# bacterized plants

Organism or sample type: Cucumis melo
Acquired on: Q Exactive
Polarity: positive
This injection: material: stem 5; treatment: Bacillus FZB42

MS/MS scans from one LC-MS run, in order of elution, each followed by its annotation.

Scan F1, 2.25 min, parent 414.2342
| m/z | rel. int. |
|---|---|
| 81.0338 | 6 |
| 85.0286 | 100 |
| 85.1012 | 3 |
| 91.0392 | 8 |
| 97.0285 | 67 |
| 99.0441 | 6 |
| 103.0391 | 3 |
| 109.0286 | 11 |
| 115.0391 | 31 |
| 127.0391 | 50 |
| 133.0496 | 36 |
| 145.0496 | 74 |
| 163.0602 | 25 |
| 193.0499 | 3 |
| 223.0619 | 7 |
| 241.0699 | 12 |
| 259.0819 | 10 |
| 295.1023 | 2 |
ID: Likely formula C17H32O10 ([M+NH4]+, ion C17H36NO10+). Likely class: Fatty Acyls. Estimated probability 1.00.
Assigned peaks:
81.0338 C5H5O+
85.0286 C4H5O2+
91.0392 C3H7O3+
97.0285 C5H5O2+
99.0441 C5H7O2+
109.0286 C6H5O2+
115.0391 C5H7O3+
127.0391 C6H7O3+
133.0496 C5H9O4+
145.0496 C6H9O4+
163.0602 C6H11O5+
Possible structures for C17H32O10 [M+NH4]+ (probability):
hexyl 6-O-pentopyranosylhexopyranoside, CCCCCCOC1OC(COC2OCC(O)C(O)C2O)C(O)C(O)C1O (0.42)
1-Hexanol arabinosylglucoside, CCCCCCOC1OC(COC2OC(CO)C(O)C2O)C(O)C(O)C1O (0.09)
not listed (0.49)

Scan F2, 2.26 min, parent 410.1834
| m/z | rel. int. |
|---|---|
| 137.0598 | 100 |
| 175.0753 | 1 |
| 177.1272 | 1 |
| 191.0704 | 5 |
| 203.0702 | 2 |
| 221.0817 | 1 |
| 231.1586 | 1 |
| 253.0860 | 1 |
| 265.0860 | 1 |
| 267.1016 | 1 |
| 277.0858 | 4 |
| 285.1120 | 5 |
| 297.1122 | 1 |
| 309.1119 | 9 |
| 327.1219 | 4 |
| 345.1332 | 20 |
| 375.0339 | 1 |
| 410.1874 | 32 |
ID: Likely formula C20H24O8 ([M+NH4]+, ion C20H28NO8+). Estimated probability 0.95.
Assigned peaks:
137.0598 C8H9O2+
191.0704 C11H11O3+
285.1120 C17H17O4+
309.1119 C19H17O4+
327.1219 C19H19O5+ loss of CH9NO3
345.1332 C19H21O6+ loss of CH7NO2
Possible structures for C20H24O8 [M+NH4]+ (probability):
Massoniresinol, COc1cc(CC2(O)COC(c3ccc(O)c(OC)c3)C2(O)CO)ccc1O (0.09)
COc1cc(C2Oc3c(OC)cc(C(O)C(O)CO)cc3C2CO)ccc1O (0.06)
not listed (0.85)

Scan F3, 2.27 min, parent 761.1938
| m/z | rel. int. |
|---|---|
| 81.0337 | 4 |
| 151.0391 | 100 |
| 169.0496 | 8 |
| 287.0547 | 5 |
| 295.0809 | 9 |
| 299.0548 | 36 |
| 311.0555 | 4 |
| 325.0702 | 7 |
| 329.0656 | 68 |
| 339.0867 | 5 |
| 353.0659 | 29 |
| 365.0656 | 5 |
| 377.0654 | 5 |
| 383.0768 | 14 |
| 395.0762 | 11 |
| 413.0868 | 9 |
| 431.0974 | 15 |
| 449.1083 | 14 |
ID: Likely formula C35H36O19 ([M+H]+, ion C35H37O19+). Likely class: Flavonoids. Estimated probability 1.00.
Assigned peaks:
151.0391 C8H7O3+
169.0496 C8H9O4+
287.0547 C15H11O6+
295.0809 C14H15O7+
299.0548 C16H11O6+
311.0555 C17H11O6+
325.0702 C18H13O6+
329.0656 C17H13O7+
339.0867 C19H15O6+
353.0659 C19H13O7+
365.0656 C20H13O7+
377.0654 C21H13O7+
383.0768 C20H15O8+
395.0762 C21H15O8+
413.0868 C21H17O9+
431.0974 C21H19O10+
449.1083 C21H21O11+
Possible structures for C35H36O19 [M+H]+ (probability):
COc1cc(C(=O)OCC2OC(OC3C(c4c(O)cc5oc(-c6ccc(O)c(O)c6)cc(=O)c5c4O)OC(CO)C(O)C3O)C(O)C(O)C2O)ccc1O (in silico) (0.16)
COc1cc(C(=O)OCC2OC(Oc3cc4oc(-c5ccc(O)c(O)c5)cc(=O)c4c(O)c3C3OC(CO)C(O)C(O)C3O)C(O)C(O)C2O)ccc1O (in silico) (0.06)
not listed (0.78)

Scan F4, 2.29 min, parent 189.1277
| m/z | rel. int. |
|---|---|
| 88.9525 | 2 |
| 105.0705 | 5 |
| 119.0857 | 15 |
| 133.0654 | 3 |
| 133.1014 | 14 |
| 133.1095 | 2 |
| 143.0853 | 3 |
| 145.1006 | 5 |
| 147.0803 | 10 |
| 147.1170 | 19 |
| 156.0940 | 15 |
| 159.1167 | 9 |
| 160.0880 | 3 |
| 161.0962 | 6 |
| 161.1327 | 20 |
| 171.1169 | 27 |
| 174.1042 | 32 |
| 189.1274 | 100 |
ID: Ion formula C13H17O+; adduct and structure open. Estimated probability 1.00.
Assigned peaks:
105.0705 C8H9+ loss of C5H8O
119.0857 C9H11+ loss of C4H6O
133.0654 C9H9O+ loss of C4H8
133.1014 C10H13+ loss of C3H4O
143.0853 C11H11+ loss of C2H6O
145.1006 C11H13+ loss of C2H4O
147.0803 C10H11O+ loss of C3H6
147.1170 C11H15+ loss of C2H2O
156.0940 C12H12+•
159.1167 C12H15+ loss of CH2O
161.0962 C11H13O+ loss of C2H4
161.1327 C12H17+ loss of CO
171.1169 C13H15+ loss of H2O
174.1042 C12H14O+•
189.1274 precursor

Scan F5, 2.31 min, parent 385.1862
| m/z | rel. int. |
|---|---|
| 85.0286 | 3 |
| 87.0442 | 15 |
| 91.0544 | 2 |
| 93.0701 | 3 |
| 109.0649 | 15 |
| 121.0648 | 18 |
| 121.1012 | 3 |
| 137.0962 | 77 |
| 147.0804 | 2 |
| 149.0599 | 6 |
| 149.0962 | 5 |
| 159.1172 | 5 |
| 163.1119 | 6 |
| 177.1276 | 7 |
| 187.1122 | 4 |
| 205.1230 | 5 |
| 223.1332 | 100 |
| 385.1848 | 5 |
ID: Likely formula C19H28O8 ([M+H]+, ion C19H29O8+). Estimated probability 0.98.
Assigned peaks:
87.0442 C4H7O2+
109.0649 C7H9O+
121.0648 C8H9O+
137.0962 C9H13O+
149.0599 C9H9O2+
149.0962 C10H13O+
159.1172 C12H15+
163.1119 C11H15O+
177.1276 C12H17O+
205.1230 C13H17O2+
223.1332 C13H19O3+
385.1848 precursor
Possible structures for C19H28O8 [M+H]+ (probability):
CC1=CC(=O)CC(C)(C)C1C=CC(=O)COC1OC(CO)C(O)C(O)C1O (in silico) (0.10)
Excoecarioside B, CC1C=CC2(O1)C(COC1OC(CO)C(O)C(O)C1O)=CC(=O)CC2(C)C (0.07)
not listed (0.83)

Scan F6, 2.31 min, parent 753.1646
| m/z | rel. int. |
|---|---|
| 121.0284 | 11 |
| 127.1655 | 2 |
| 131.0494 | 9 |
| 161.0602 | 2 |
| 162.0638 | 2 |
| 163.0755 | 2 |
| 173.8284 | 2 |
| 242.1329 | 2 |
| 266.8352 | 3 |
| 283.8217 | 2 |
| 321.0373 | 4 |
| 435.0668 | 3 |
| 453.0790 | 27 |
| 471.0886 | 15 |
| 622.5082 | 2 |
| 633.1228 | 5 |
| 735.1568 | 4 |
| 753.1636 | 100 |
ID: Likely formula C34H34O18 ([M+Na]+, ion C34H34NaO18+). This ion alone may not settle the call. Estimated probability 0.93.
Assigned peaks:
121.0284 C7H5O2+
131.0494 C9H7O+
161.0602 C10H9O2+
163.0755 C10H11O2+
321.0373 C16H10NaO6+
453.0790 C21H18NaO10+
471.0886 C21H20NaO11+
735.1568 C34H32NaO17+ loss of H2O
753.1636 precursor

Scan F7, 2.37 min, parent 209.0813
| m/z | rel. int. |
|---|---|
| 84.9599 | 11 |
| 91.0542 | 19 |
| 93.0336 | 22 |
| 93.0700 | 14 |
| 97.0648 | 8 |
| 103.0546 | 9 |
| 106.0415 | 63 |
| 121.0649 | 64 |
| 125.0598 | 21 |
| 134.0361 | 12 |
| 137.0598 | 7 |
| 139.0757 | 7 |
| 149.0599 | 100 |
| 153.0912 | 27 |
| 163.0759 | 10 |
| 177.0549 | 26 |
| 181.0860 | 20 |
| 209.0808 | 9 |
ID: Ion formula C11H13O4+; adduct and structure open. Estimated probability 1.00.
Assigned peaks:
91.0542 C7H7+
93.0336 C6H5O+
93.0700 C7H9+
97.0648 C6H9O+
103.0546 C8H7+
106.0415 C7H6O+•
121.0649 C8H9O+ loss of C3H4O3
125.0598 C7H9O2+ loss of C4H4O2
134.0361 C8H6O2+•
137.0598 C8H9O2+ loss of C3H4O2
139.0757 C8H11O2+ loss of C3H2O2
149.0599 C9H9O2+ loss of C2H4O2
153.0912 C9H13O2+ loss of C2O2
163.0759 C10H11O2+ loss of CH2O2
177.0549 C10H9O3+ loss of CH4O
181.0860 C10H13O3+ loss of CO
209.0808 precursor

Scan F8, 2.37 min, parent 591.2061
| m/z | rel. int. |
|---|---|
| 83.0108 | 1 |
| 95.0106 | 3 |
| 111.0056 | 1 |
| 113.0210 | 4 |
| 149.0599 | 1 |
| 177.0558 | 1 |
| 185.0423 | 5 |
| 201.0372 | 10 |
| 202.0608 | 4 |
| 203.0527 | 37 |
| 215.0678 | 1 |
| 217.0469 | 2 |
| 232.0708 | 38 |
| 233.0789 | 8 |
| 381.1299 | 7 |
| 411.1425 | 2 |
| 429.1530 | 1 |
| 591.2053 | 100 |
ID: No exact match. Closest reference: a known compound, COc1ccc(C(OC2OC(CO)C(O)C(O)C2O)C(CO)Oc2ccc(C=CCO)cc2OC)cc1O ([M+Na]+ 561.1942), shifted by +30.0106 (+CH2O). Formula C27H36O13, [M+Na]+. The scaffold is a hypothesis.
Assigned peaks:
113.0210 C3H6NaO3+
149.0599 C9H9O2+
185.0423 C6H10NaO5+
201.0372 C6H10NaO6+
202.0608 C10H11NaO3+•
203.0527 C6H12NaO6+
232.0708 C11H13NaO4+•
381.1299 C20H22NaO6+
411.1425 C21H24NaO7+
591.2053 precursor

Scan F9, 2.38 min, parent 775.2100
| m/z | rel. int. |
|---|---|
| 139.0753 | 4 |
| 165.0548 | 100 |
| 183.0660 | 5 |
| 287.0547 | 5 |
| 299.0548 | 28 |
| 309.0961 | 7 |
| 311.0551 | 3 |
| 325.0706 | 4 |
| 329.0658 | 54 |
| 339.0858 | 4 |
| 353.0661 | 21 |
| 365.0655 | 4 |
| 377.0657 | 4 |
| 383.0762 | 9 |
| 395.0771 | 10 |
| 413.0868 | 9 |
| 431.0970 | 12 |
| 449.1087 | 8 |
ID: Likely formula C36H38O19 ([M+H]+, ion C36H39O19+). Likely class: Flavonoids. Estimated probability 1.00.
Assigned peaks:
165.0548 C9H9O3+
183.0660 C9H11O4+
287.0547 C15H11O6+
299.0548 C16H11O6+
309.0961 C15H17O7+
325.0706 C18H13O6+
329.0658 C17H13O7+
339.0858 C19H15O6+
353.0661 C19H13O7+
365.0655 C20H13O7+
383.0762 C20H15O8+
395.0771 C21H15O8+
413.0868 C21H17O9+
431.0970 C21H19O10+
449.1087 C21H21O11+

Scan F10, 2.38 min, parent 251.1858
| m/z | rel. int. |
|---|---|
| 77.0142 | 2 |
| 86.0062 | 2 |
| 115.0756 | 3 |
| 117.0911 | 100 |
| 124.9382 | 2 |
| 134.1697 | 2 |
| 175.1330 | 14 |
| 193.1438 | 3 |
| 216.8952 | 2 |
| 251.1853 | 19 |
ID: Ion formula C12H27O5+; adduct and structure open. Likely class: Organooxygen compounds. Possibly formed in the source. Estimated probability 1.00.
Assigned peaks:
117.0911 C6H13O2+
175.1330 C9H19O3+ loss of C3H8O2
251.1853 precursor

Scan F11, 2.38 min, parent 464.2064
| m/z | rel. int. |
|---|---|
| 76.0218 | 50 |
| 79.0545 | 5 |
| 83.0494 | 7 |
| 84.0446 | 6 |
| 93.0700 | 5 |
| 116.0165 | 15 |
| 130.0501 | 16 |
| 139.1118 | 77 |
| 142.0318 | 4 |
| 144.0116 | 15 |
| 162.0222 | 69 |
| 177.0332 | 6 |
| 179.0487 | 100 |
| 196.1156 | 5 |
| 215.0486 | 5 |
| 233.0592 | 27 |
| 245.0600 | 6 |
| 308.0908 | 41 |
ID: Likely formula C19H33N3O8S ([M+H]+, ion C19H34N3O8S+). Likely class: Carboxylic acids and derivatives. Estimated probability 0.99.
Assigned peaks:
76.0218 C2H6NS+
79.0545 C6H7+
83.0494 C5H7O+
84.0446 C4H6NO+
93.0700 C7H9+
116.0165 C4H6NOS+
130.0501 C5H8NO3+
139.1118 C9H15O+
142.0318 C6H8NOS+
144.0116 C5H6NO2S+
162.0222 C5H8NO3S+
196.1156 C11H18NS+
308.0908 C10H18N3O6S+
Possible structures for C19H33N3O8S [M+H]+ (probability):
GSHNA, CCCCCC1OC(O)CC1SCC(NC(=O)CCC(N)C(=O)O)C(=O)NCC(=O)O (0.43)
4-hydroxynonenal glutathione, CCCCCC(O)C(CC=O)SCC(NC(=O)CCC(N)C(=O)O)C(=O)NCC(=O)O (0.22)
CCCCCC(O)CC=C(O)NC(CCC(=O)NC(CS)C(=O)NCC(=O)O)C(=O)O (0.03)
not listed (0.32)

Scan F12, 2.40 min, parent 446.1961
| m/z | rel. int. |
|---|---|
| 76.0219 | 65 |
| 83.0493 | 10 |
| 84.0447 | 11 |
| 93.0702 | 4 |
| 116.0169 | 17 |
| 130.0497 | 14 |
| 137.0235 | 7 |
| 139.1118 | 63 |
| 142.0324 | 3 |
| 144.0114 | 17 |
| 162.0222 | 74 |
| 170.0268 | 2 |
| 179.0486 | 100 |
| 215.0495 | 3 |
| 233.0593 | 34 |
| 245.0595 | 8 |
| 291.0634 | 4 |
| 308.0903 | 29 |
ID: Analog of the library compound (CC(C)=CCCC(C)=CCNC(CCC(=O)NC(CS)C(=O)NCC(=O)O)C(=O)O); mass difference +1.9793, +O -CH2. That gives C19H31N3O7S ([M+H]+). The formula is firmer than the structure.
Assigned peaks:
76.0219 C2H6NS+
83.0493 C5H7O+
84.0447 C4H6NO+
116.0169 C4H6NOS+
130.0497 C5H8NO3+
139.1118 C9H15O+
142.0324 C6H8NOS+
144.0114 C5H6NO2S+
162.0222 C5H8NO3S+
170.0268 C7H8NO2S+
308.0903 C10H18N3O6S+

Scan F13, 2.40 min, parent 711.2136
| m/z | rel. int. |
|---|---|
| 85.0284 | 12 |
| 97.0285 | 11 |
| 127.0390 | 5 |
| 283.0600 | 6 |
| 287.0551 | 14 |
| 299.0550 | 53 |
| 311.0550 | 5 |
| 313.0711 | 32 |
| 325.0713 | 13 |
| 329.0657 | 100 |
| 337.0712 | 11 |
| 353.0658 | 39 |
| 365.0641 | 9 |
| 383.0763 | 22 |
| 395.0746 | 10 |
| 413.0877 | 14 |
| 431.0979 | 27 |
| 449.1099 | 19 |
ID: Likely formula C32H38O18 ([M+H]+, ion C32H39O18+). Estimated probability 0.87.
Assigned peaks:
85.0284 C4H5O2+
97.0285 C5H5O2+
127.0390 C6H7O3+
283.0600 C16H11O5+
287.0551 C15H11O6+
299.0550 C16H11O6+
311.0550 C17H11O6+
313.0711 C17H13O6+
325.0713 C18H13O6+
329.0657 C17H13O7+
337.0712 C19H13O6+
353.0658 C19H13O7+
383.0763 C20H15O8+
413.0877 C21H17O9+
431.0979 C21H19O10+
449.1099 C21H21O11+

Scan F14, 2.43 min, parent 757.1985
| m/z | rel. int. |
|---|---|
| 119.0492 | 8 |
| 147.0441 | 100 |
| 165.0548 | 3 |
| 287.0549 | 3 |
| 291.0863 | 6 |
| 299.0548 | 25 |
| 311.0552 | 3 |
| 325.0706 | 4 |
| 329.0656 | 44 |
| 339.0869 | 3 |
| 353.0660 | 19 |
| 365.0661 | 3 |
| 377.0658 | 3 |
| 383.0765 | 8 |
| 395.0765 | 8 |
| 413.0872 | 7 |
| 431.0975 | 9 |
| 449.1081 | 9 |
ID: Isoorientin 2''-[p-coumaroyl-(->6)-glucoside], O=C(C=Cc1ccc(O)cc1)OCC1OC(OC2C(c3c(O)cc4oc(-c5ccc(O)c(O)c5)cc(=O)c4c3O)OC(CO)C(O)C2O)C(O)C(O)C1O or a close isomer (C36H36O18, [M+H]+). Estimated probability 0.99.
Assigned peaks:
119.0492 C8H7O+
147.0441 C9H7O2+
291.0863 C15H15O6+
299.0548 C16H11O6+
325.0706 C18H13O6+
329.0656 C17H13O7+
353.0660 C19H13O7+
383.0765 C20H15O8+
395.0765 C21H15O8+
413.0872 C21H17O9+
431.0975 C21H19O10+
449.1081 C21H21O11+
Possible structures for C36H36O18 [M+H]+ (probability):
Isoorientin 2''-[p-coumaroyl-(->6)-glucoside], O=C(C=Cc1ccc(O)cc1)OCC1OC(OC2C(c3c(O)cc4oc(-c5ccc(O)c(O)c5)cc(=O)c4c3O)OC(CO)C(O)C2O)C(O)C(O)C1O (0.10)
O=C(C=Cc1ccc(O)cc1)OCC1OC(Oc2cc3oc(-c4ccc(O)c(O)c4)cc(=O)c3c(O)c2C2OC(CO)C(O)C(O)C2O)C(O)C(O)C1O (in silico) (0.07)
not listed (0.83)

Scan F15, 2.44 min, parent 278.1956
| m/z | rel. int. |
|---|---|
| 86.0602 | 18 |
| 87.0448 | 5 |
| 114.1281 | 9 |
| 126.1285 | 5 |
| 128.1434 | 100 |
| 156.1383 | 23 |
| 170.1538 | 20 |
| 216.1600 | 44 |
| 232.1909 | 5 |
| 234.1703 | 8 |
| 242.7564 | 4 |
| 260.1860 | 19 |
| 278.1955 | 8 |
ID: Likely formula C13H27NO5 ([M+H]+, ion C13H28NO5+). Estimated probability 0.84.
Assigned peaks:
86.0602 C4H8NO+
87.0448 C4H7O2+
114.1281 C7H16N+
126.1285 C8H16N+
128.1434 C8H18N+
156.1383 C9H18NO+
170.1538 C10H20NO+
216.1600 C11H22NO3+ loss of C2H6O2
232.1909 C12H26NO3+ loss of CH2O2
234.1703 C11H24NO4+ loss of C2H4O
260.1860 C13H26NO4+ loss of H2O
278.1955 precursor

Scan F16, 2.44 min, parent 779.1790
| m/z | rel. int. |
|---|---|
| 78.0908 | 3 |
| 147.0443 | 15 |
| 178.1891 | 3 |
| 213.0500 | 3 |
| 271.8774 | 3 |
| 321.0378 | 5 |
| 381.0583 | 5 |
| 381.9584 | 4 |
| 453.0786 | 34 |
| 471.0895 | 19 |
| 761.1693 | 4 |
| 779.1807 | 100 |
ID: Isoorientin 2''-[p-coumaroyl-(->6)-glucoside], O=C(C=Cc1ccc(O)cc1)OCC1OC(OC2C(c3c(O)cc4oc(-c5ccc(O)c(O)c5)cc(=O)c4c3O)OC(CO)C(O)C2O)C(O)C(O)C1O or a close isomer (C36H36O18, [M+Na]+). Likely class: Flavonoids. Estimated probability 0.93.
Assigned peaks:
147.0443 C9H7O2+
321.0378 C16H10NaO6+
381.0583 C18H14NaO8+
453.0786 C21H18NaO10+
471.0895 C21H20NaO11+
761.1693 C36H34NaO17+ loss of H2O
779.1807 precursor
Possible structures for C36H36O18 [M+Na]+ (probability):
Isoorientin 2''-[p-coumaroyl-(->6)-glucoside], O=C(C=Cc1ccc(O)cc1)OCC1OC(OC2C(c3c(O)cc4oc(-c5ccc(O)c(O)c5)cc(=O)c4c3O)OC(CO)C(O)C2O)C(O)C(O)C1O (0.24)
not listed (0.76)

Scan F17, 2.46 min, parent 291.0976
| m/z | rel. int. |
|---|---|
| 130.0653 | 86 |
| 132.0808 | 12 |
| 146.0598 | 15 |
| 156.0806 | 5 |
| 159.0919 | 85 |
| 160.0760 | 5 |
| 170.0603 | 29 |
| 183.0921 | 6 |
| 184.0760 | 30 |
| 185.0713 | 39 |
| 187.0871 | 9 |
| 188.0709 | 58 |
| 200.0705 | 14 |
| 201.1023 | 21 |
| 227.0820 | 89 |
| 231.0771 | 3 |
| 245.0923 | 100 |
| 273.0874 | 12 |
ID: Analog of 3-hydroxypropionyl tryptophan (O=C(CCO)NC(Cc1c[nH]c2ccccc12)C(=O)O); mass difference +13.9793, +O -H2. Likely C14H14N2O5, observed as [M+H]+. The formula is firmer than the structure.
Assigned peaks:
130.0653 C9H8N+
132.0808 C9H10N+
146.0598 C9H8NO+
159.0919 C10H11N2+
160.0760 C10H10NO+
170.0603 C11H8NO+
184.0760 C12H10NO+
187.0871 C11H11N2O+
188.0709 C11H10NO2+
227.0820 C13H11N2O2+ loss of CH2O2 + H2O
245.0923 C13H13N2O3+ loss of CH2O2
273.0874 C14H13N2O4+ loss of H2O

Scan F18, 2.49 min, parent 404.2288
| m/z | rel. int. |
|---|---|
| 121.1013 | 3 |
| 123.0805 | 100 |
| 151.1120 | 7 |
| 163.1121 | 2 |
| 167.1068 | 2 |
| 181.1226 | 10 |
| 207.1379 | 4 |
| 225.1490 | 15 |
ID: Likely formula C19H30O8 ([M+NH4]+, ion C19H34NO8+). Estimated probability 0.99.
Assigned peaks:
123.0805 C8H11O+
151.1120 C10H15O+
181.1226 C11H17O2+
207.1379 C13H19O2+
225.1490 C13H21O3+
Possible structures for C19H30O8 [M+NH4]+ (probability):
CC1=CC(=O)CC(C)(C)C1C1OC1C(C)OC1OC(CO)C(O)C(O)C1O (in silico) (0.07)
CC(=O)CCC1=C(C)C(=O)C(OC2OC(CO)C(O)C(O)C2O)CC1(C)C (0.06)
not listed (0.87)

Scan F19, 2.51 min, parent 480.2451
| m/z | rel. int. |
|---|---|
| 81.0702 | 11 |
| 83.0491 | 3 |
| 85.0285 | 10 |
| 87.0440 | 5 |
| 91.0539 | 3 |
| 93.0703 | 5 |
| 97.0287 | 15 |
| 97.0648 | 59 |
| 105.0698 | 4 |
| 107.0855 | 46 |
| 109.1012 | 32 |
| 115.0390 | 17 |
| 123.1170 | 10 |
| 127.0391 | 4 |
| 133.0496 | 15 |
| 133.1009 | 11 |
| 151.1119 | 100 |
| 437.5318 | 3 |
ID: Likely formula C21H34O11 ([M+NH4]+, ion C21H38NO11+). Estimated probability 0.99.
Assigned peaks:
81.0702 C6H9+
85.0285 C4H5O2+
87.0440 C4H7O2+
93.0703 C7H9+
97.0287 C5H5O2+
97.0648 C6H9O+
107.0855 C8H11+
109.1012 C8H13+
115.0390 C5H7O3+
123.1170 C9H15+
127.0391 C6H7O3+
133.0496 C5H9O4+
133.1009 C10H13+
151.1119 C10H15O+

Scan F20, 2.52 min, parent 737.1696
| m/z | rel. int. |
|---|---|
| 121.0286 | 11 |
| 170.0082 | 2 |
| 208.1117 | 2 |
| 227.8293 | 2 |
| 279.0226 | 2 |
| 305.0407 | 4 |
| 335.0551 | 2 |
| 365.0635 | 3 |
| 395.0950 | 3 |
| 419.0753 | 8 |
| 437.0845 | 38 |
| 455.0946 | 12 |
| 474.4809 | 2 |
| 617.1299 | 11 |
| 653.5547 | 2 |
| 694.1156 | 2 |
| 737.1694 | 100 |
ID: Likely formula C34H34O17 ([M+Na]+, ion C34H34NaO17+). Likely class: Flavonoids. Estimated probability 0.97.
Assigned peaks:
121.0286 C7H5O2+
335.0551 C19H11O6+
365.0635 C18H14NaO7+
395.0950 C16H20NaO10+
437.0845 C21H18NaO9+
455.0946 C21H20NaO10+
617.1299 C32H25O13+
737.1694 precursor
Possible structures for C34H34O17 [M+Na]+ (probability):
O=C(OCC1OC(OC2C(c3c(O)cc(O)c4c(=O)cc(-c5ccc(O)cc5)oc34)OC(CO)C(O)C2O)C(O)C(O)C1O)c1ccc(O)cc1 (in silico) (0.08)
O=C(OCC1OC(OC2C(c3c(O)cc4oc(-c5ccc(O)cc5)cc(=O)c4c3O)OC(CO)C(O)C2O)C(O)C(O)C1O)c1ccc(O)cc1 (in silico) (0.06)
not listed (0.86)

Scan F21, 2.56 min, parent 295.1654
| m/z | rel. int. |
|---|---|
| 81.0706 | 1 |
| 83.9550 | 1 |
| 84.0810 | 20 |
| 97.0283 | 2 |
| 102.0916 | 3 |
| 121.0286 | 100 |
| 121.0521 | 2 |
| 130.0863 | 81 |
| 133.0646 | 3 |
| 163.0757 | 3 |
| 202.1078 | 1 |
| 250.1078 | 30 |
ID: Formula only (level 4): C15H22N2O4, [M+H]+.
Assigned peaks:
84.0810 C5H10N+
121.0286 C7H5O2+
130.0863 C6H12NO2+
250.1078 C13H16NO4+ loss of C2H7N

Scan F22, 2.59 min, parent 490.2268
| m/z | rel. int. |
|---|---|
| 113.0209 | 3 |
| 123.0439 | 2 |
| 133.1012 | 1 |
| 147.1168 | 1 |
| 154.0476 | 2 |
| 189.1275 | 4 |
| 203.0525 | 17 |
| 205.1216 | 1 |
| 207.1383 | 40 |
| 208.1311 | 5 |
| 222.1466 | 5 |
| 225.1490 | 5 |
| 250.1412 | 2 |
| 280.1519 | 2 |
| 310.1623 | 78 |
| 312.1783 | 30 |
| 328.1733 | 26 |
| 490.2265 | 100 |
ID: Likely formula C20H37NO11 ([M+Na]+, ion C20H37NNaO11+). Likely class: Organooxygen compounds. Estimated probability 0.95.
Assigned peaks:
189.1275 C13H17O+
203.0525 C6H12NaO6+
207.1383 C13H19O2+
208.1311 C10H19NNaO2+
222.1466 C11H21NNaO2+
225.1490 C13H21O3+
310.1623 C14H25NNaO5+
312.1783 C14H27NNaO5+
328.1733 C14H27NNaO6+
490.2265 precursor

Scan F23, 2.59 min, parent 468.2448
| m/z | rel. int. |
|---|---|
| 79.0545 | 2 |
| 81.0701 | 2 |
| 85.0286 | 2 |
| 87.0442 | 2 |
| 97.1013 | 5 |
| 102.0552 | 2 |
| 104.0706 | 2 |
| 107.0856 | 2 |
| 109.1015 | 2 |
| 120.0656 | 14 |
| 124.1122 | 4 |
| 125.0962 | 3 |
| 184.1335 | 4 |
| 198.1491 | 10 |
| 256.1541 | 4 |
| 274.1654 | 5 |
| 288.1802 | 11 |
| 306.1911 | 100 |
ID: Ion formula C20H38NO11+; adduct and structure open. Likely class: Fatty Acyls. Estimated probability 0.99.
Assigned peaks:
97.1013 C7H13+
120.0656 C4H10NO3+
124.1122 C8H14N+
198.1491 C11H20NO2+
274.1654 C13H24NO5+
288.1802 C14H26NO5+
306.1911 C14H28NO6+

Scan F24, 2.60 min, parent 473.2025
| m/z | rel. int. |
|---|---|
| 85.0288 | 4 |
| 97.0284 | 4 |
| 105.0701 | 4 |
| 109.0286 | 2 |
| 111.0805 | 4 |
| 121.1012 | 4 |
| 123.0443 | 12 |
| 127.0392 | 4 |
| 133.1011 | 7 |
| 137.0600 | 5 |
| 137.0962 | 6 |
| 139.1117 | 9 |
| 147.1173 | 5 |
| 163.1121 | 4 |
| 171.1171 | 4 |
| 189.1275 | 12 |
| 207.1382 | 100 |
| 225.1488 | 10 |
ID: Ion formula C22H33O11+; adduct and structure open. Estimated probability 0.99.
Assigned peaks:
121.1012 C9H13+
123.0443 C7H7O2+
133.1011 C10H13+
137.0600 C8H9O2+
137.0962 C9H13O+
139.1117 C9H15O+
147.1173 C11H15+
171.1171 C13H15+
189.1275 C13H17O+
207.1382 C13H19O2+
225.1488 C13H21O3+

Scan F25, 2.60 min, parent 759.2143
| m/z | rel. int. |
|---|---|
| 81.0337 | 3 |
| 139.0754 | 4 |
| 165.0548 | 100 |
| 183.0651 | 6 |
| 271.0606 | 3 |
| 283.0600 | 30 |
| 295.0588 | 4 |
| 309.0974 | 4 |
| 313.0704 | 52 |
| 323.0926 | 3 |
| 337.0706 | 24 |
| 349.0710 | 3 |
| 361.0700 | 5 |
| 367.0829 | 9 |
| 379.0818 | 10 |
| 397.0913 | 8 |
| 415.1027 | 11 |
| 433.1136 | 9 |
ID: Likely formula C36H38O18 ([M+H]+, ion C36H39O18+). Likely class: Tannins. Estimated probability 1.00.
Assigned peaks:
165.0548 C9H9O3+
183.0651 C9H11O4+
283.0600 C16H11O5+
313.0704 C17H13O6+
337.0706 C19H13O6+
361.0700 C21H13O6+
367.0829 C20H15O7+
379.0818 C21H15O7+
397.0913 C21H17O8+
415.1027 C21H19O9+
433.1136 C21H21O10+

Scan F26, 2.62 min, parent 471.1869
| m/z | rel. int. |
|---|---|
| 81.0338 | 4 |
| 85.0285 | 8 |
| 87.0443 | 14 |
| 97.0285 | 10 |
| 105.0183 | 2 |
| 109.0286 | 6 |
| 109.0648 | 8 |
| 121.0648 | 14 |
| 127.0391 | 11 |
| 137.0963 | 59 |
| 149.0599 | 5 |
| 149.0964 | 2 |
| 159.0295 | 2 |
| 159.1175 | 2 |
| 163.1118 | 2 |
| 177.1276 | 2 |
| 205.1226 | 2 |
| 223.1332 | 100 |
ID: Best ion formula, uncertain: C22H31O11+. Estimated probability 0.78.
Assigned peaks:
81.0338 C5H5O+
85.0285 C4H5O2+
87.0443 C4H7O2+
97.0285 C5H5O2+
109.0286 C6H5O2+
109.0648 C7H9O+
121.0648 C8H9O+
127.0391 C6H7O3+
137.0963 C9H13O+
149.0599 C9H9O2+
223.1332 C13H19O3+

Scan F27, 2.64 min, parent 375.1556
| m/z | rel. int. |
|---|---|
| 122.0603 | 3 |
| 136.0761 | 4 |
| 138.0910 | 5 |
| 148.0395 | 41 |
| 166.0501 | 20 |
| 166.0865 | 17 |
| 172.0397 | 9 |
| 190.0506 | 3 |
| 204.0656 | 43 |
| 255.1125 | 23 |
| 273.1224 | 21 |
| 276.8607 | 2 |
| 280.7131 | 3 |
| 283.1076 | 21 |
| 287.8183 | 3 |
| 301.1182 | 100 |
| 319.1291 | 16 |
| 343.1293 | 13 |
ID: Likely formula C19H22N2O6 ([M+H]+, ion C19H23N2O6+). Estimated probability 0.86.
Assigned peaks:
136.0761 C8H10NO+
138.0910 C8H12NO+
148.0395 C8H6NO2+
166.0501 C8H8NO3+
166.0865 C9H12NO2+
172.0397 C10H6NO2+
204.0656 C11H10NO3+
255.1125 C15H15N2O2+
283.1076 C16H15N2O3+ loss of C3H8O3
301.1182 C16H17N2O4+ loss of C3H6O2
319.1291 C16H19N2O5+ loss of C3H4O
343.1293 C18H19N2O5+ loss of CH4O

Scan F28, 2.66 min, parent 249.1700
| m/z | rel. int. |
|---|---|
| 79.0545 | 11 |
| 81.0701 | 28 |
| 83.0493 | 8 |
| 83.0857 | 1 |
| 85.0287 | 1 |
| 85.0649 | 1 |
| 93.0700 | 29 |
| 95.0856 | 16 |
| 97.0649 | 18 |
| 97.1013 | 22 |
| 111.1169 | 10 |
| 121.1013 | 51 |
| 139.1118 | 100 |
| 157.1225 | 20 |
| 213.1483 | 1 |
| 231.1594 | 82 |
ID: Likely formula C12H24O5 ([M+H]+, ion C12H25O5+). Likely class: Fatty Acyls. Estimated probability 0.99.
Assigned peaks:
79.0545 C6H7+
81.0701 C6H9+
83.0493 C5H7O+
93.0700 C7H9+
95.0856 C7H11+
97.0649 C6H9O+
97.1013 C7H13+
111.1169 C8H15+
121.1013 C9H13+
139.1118 C9H15O+
157.1225 C9H17O2+ loss of C3H8O3
231.1594 C12H23O4+ loss of H2O

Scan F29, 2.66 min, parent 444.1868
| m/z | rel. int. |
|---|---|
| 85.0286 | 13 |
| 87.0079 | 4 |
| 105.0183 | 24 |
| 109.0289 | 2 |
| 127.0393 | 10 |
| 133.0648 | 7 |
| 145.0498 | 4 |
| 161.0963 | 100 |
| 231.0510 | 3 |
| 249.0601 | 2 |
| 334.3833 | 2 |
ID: Likely formula C20H26O10 ([M+NH4]+, ion C20H30NO10+). Estimated probability 0.95.
Assigned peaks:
85.0286 C4H5O2+
105.0183 C3H5O4+
127.0393 C6H7O3+
133.0648 C9H9O+
161.0963 C11H13O+
